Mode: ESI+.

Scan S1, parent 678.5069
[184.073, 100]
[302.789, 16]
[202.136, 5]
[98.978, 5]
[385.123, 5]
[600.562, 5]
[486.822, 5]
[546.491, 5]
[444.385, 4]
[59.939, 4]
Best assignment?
Level 3: PC 28:0 | C36H72NO8P | [M+H]+. It comes off at 603 s. Collision energy 30.
Peak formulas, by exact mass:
  184.073: C5H15NO4P+

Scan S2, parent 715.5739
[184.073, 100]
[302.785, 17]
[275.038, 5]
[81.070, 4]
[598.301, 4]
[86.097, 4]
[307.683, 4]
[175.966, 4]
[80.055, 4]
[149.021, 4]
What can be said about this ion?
SM 35:2;O2, C40H79N2O6P, [M+H]+; sphingomyelin by its class-specific fragments. It comes off at 611 s. Collision energy 30.
Peak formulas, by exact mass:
  81.070: C6H9+
  86.097: C5H12N+
  184.073: C5H15NO4P+

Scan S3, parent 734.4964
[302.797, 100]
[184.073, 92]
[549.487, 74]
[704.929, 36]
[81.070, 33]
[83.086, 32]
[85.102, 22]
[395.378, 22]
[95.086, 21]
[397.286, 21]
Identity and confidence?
Fragments are those of a phosphatidylserine. Mass fits PS 32:1, C38H72NO10P, as [M+H]+. It comes off at 613 s. Collision energy 30.
Peak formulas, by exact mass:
  81.070: C6H9+
  83.086: C6H11+
  85.102: C6H13+
  95.086: C7H11+

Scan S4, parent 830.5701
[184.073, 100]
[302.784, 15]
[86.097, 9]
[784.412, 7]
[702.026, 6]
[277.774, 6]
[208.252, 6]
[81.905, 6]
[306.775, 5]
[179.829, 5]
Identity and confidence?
Lipid: PC 40:8 (C48H80NO8P, [M+H]+). It comes off at 603 s. Collision energy 30.
Peak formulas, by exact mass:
  86.097: C5H12N+
  184.073: C5H15NO4P+

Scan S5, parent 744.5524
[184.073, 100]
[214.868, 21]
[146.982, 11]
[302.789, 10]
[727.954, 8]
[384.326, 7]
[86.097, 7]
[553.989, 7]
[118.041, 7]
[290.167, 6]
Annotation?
Likely formula C41H78NO8P ([M+H]+, ion C41H79NO8P+). (p = 0.94). It comes off at 611 s. Collision energy 30.
Peak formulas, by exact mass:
  86.097: C5H12N+
  184.073: C5H15NO4P+
  384.326: C26H42NO+

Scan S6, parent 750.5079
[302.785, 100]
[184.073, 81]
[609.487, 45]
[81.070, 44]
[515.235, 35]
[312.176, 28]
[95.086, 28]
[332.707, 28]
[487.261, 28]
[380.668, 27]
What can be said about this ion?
Formula only (level 4): ion C42H73NO8P+; adduct uncertain. It comes off at 608 s. Collision energy 30.
Peak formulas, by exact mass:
  81.070: C6H9+
  95.086: C7H11+
  184.073: C5H15NO4P+
  312.176: C23H22N+

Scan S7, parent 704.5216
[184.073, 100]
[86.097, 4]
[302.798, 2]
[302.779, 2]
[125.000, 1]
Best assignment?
Lipid: PC 30:1 (C38H74NO8P, [M+H]+). Only the total of carbons and double bonds is known. It comes off at 614 s. Collision energy 30.
Peak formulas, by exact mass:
  184.073: C5H15NO4P+

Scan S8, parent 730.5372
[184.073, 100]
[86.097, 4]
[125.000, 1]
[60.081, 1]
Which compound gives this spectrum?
Ion formula C40H77NO8P+; adduct and structure open. (p = 1.00). It comes off at 608 s. Collision energy 30.
Peak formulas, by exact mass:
  86.097: C5H12N+
  184.073: C5H15NO4P+

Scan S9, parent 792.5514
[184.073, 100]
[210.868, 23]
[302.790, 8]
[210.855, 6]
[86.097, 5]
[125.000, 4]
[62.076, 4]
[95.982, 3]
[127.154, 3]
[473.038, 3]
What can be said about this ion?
Formula only (level 4): ion C45H79NO8P+; adduct uncertain. It comes off at 606 s. Collision energy 30.
Peak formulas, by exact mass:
  86.097: C5H12N+
  125.000: C2H6O4P+
  184.073: C5H15NO4P+

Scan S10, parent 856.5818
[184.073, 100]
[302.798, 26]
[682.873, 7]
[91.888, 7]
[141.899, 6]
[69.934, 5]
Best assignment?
PC 42:9, C50H82NO8P, [M+H]+; phosphatidylcholine by its class-specific fragments. Only the total of carbons and double bonds is known. It comes off at 609 s. Collision energy 30.
Peak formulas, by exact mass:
  184.073: C5H15NO4P+

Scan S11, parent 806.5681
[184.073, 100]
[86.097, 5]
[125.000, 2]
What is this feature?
[M+H]+ of PC 38:6, C46H80NO8P. (p = 0.97). It comes off at 608 s. Collision energy 30.
Peak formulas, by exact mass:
  86.097: C5H12N+
  184.073: C5H15NO4P+

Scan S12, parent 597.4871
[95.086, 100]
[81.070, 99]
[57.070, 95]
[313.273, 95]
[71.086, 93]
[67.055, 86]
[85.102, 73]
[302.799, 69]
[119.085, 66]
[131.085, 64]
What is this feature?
Ion formula C39H65O4+; adduct and structure open. (p = 0.93). It comes off at 610 s. Collision energy 30.
Peak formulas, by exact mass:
  57.070: C4H9+
  67.055: C5H7+
  71.086: C5H11+
  81.070: C6H9+
  85.102: C6H13+
  95.086: C7H11+
  119.085: C9H11+
  131.085: C10H11+

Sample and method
Mass spectrometer: Thermo Q Exactive HF-X Orbitrap
Sample metadata: method: data-dependent MS2, positive mode; run type: pooled QC; material: Hep3B Cells; chromatography: Reversed phase; Thermo Accucore C30 (150 x 2.1mm,2.6um)
Project: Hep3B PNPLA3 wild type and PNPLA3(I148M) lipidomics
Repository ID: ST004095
